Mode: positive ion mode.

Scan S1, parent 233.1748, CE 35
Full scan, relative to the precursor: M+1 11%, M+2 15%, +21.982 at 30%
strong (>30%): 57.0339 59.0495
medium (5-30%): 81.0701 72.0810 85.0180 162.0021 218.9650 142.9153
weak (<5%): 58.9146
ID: Composition C12H25O4+; not identified further. (p = 0.98). Retention 4.0 min.
Candidates, with the chance of each: C=CCOCC(C)OCC(C)OCC(C)O as [M+H]+ 0.05; Tetrapropylene glycol, CC(O)COC(C)COC(C)COC(C)CO as [M+H-H2O]+ 0.05; something else 0.90
Fragment ions: m/z 81.0701 C6H9+; m/z 59.0495 C3H7O+; m/z 57.0339 C3H5O+

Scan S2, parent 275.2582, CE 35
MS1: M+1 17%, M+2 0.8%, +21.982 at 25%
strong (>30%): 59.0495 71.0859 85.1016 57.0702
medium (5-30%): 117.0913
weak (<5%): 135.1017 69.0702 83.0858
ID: Likely formula C16H34O3 ([M+H]+, ion C16H35O3+). (p = 0.99). Retention 4.0 min.
Candidates for C16H34O3 [M+H]+, with the chance of each: 1-(1-decoxypropan-2-yloxy)propan-2-ol, CCCCCCCCCCOCC(C)OCC(C)O 0.11; CC(C)CCCC(C)CCOCC(C)OCC(C)O (in silico) 0.08; something else 0.81
Fragment ions: m/z 117.0913 C6H13O2+; m/z 85.1016 C6H13+; m/z 71.0859 C5H11+; m/z 59.0495 C3H7O+; m/z 57.0702 C4H9+

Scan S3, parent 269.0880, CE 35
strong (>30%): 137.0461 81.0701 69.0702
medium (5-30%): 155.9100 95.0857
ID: Composition C10H13N4O5+; not identified further. (p = 0.92). Retention 4.0 min.
Candidates for C10H12N4O5 [M+H]+, with the chance of each: Inosine, O=c1nc[nH]c2c1ncn2C1OC(CO)C(O)C1O 0.34; Allopurinol riboside, OCC1OC(n2ncc3c(O)ncnc32)C(O)C1O 0.10; something else 0.56
Fragment ions: m/z 137.0461 C5H5N4O+; m/z 95.0857 C7H11+; m/z 81.0701 C6H9+; m/z 69.0702 C5H9+

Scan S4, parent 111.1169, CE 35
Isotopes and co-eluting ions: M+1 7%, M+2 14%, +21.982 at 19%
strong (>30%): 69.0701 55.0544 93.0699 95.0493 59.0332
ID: Composition C8H15+; not identified further. (p = 1.00). Retention 4.0 min.
Fragment ions: m/z 69.0701 C5H9+; m/z 55.0544 C4H7+

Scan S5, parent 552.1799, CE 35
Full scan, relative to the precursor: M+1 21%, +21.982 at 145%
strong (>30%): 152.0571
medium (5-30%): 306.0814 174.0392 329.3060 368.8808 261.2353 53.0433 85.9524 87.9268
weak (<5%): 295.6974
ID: Not annotated. Retention 3.9 min.

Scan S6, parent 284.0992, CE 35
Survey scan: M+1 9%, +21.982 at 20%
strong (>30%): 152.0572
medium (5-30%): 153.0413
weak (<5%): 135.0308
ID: Likely formula C10H13N5O5 ([M+H]+, ion C10H14N5O5+). Likely class: Purine nucleosides. (p = 1.00). Retention 4.0 min.
Candidates for C10H13N5O5 [M+H]+, with the chance of each: Guanosine, Nc1nc2c(ncn2C2OC(CO)C(O)C2O)c(=O)[nH]1 0.43; something else 0.57
Fragment ions: m/z 153.0413 C5H5N4O2+; m/z 152.0572 C5H6N5O+

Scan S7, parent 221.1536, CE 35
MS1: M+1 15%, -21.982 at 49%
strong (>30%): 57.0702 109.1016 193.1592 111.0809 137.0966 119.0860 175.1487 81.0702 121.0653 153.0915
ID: Composition C14H21O2+; not identified further. (p = 1.00). Retention 4.0 min.
Fragment ions: m/z 193.1592 C13H21O+; m/z 175.1487 C13H19+; m/z 153.0915 C9H13O2+; m/z 137.0966 C9H13O+; m/z 121.0653 C8H9O+; m/z 119.0860 C9H11+; m/z 111.0809 C7H11O+; m/z 109.1016 C8H13+; m/z 81.0702 C6H9+; m/z 57.0702 C4H9+

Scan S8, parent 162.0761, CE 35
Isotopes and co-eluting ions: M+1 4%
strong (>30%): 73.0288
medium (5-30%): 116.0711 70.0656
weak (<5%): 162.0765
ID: Composition C6H12NO4+; not identified further. (p = 0.99). Retention 4.0 min.
Fragment ions: m/z 162.0765 precursor; m/z 116.0711 C5H10NO2+; m/z 73.0288 C3H5O2+; m/z 70.0656 C4H8N+

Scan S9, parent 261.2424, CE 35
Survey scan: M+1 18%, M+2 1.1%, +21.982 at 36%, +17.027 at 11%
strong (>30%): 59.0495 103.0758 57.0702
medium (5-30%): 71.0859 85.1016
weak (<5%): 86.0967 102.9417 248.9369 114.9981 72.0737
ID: Likely formula C15H32O3 ([M+H]+, ion C15H33O3+). Likely class: Organooxygen compounds. (p = 0.97). Retention 4.0 min.
Candidates for C15H32O3 [M+H]+, with the chance of each: 1-[2-(2-methoxyethoxy)ethoxy]decane, CCCCCCCCCCOCCOCCOC 0.45; something else 0.55
Fragment ions: m/z 103.0758 C5H11O2+; m/z 85.1016 C6H13+; m/z 71.0859 C5H11+; m/z 59.0495 C3H7O+; m/z 57.0702 C4H9+

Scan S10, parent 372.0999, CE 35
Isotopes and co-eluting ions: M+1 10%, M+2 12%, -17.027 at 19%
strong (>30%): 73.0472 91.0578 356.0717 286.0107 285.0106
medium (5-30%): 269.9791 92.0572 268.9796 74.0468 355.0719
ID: No confident match or formula. Retention 4.0 min.

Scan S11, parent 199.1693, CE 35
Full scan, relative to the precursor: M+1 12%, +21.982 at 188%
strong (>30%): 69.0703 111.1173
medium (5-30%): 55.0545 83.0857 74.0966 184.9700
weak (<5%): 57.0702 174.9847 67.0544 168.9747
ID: Composition C12H23O2+; not identified further. (p = 1.00). Retention 4.0 min.
Fragment ions: m/z 111.1173 C8H15+; m/z 83.0857 C6H11+; m/z 69.0703 C5H9+; m/z 57.0702 C4H9+; m/z 55.0545 C4H7+

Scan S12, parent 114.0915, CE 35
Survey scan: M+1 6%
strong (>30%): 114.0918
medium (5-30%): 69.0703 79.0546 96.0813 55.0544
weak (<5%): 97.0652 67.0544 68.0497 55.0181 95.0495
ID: Composition C6H12NO+; not identified further. (p = 1.00). Retention 4.0 min.
Fragment ions: m/z 114.0918 precursor; m/z 97.0652 C6H9O+; m/z 96.0813 C6H10N+; m/z 79.0546 C6H7+; m/z 69.0703 C5H9+; m/z 68.0497 C4H6N+; m/z 67.0544 C5H7+; m/z 55.0544 C4H7+; m/z 55.0181 C3H3O+

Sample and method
Source: Vibrio cholerae
MS platform: Thermo Fusion Orbitrap
Strain: N16961 background
Material: bacterial cells
Method: rp pos
This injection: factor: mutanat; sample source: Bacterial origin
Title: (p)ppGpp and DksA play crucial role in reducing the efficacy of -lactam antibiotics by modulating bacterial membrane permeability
